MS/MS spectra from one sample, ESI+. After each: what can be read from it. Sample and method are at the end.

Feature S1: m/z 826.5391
184.074   100.0
528.307   21.9 <C27H47NO7P+>
504.320   16.4 <C29H47NO4P+>
148.007   12.4
529.316   11.9
505.319   7.4
185.074   6.9
824.535   4.5
546.321   4.4
379.295   4.1 <C20H44O4P+>
506.316   3.7
126.028   3.4
366.175   3.4
Call: Level 3: PC 40:10 | C48H76NO8P | [M+H]+. RT = 477 s

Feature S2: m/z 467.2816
351.303   100.0
147.117   33.2 <C11H15+>
215.180   29.4 <C16H23+>
213.161   28.4
161.138   23.6
159.117   21.9 <C12H15+>
185.133   21.9 <C14H17+>
201.170   21.1
253.197   21.1
255.208   19.8 <C19H27+>
187.152   19.5 <C11H23S+>
199.150   19.1
352.307   18.1
107.090   16.3
243.210   15.5 <C18H27+>
121.105   14.8
133.103   14.7
227.181   14.6
Call: Level 3: related to the [M+H-2H2O]+ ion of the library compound, CC(CCC(CCO)OS(=O)(=O)O)C1CCC2C3C(O)CC4CC(O)CCC4(C)C3CC(O)C12C, with -O (-15.9949 Da). Ion formula C26H43O5S+. The scaffold is a hypothesis. RT = 308 s

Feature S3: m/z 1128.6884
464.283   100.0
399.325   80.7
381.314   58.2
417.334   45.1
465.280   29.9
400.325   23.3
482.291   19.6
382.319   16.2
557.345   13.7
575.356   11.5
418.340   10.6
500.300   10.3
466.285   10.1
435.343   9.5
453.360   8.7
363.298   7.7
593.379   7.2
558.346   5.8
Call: The ion is C58H102N3O14S2+. Likely class: Steroids and steroid derivatives. This ion alone may not settle the call. RT = 282 s

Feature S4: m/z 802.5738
184.075   100.0
506.330   27.5
507.335   12.8
504.310   9.3 <C25H47NO7P+>
381.315   9.1
185.083   4.9
161.131   4.4 <C12H17+>
148.009   4.4
382.323   4.1
184.027   4.1
250.108   4.0 <C13H16NO4+>
126.026   4.0
215.180   3.3
243.202   3.2
397.315   3.1
Call: Level 4: C47H81NO7P+. RT = 451 s

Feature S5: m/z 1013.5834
462.266   100.0
516.297   34.1
463.270   27.7
498.287   22.2
337.253   21.3
480.276   21.2
208.065   14.0 <C7H14NO4S+>
517.299   8.5
464.270   8.2
481.281   6.7
499.288   6.6
338.256   5.9
518.302   3.1
Call: The ion is C52H89N2O13S2+. This ion alone may not settle the call. RT = 261 s

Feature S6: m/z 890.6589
264.268   100.0 <C18H34N+>
548.537   38.7 <C36H70NO2+>
265.270   14.5
282.281   14.3 <C18H36NO+>
549.548   14.2
252.269   12.0 <C17H34N+>
530.522   10.0
822.528   5.5
528.310   4.2
531.525   4.0
532.546   3.7
284.288   3.1
872.637   3.1
550.543   3.0
Call: C48H92NO13+; most likely C48H91NO13 as [M+H]+. No structure assigned. Likely class: Sphingolipids. RT = 528 s

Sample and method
Source given for the study: animalia
Acquired on: maXis
Preparation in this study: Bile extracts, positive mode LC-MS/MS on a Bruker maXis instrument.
Method: positive mode LC-MS/MS, maXis
Material: bile
Project: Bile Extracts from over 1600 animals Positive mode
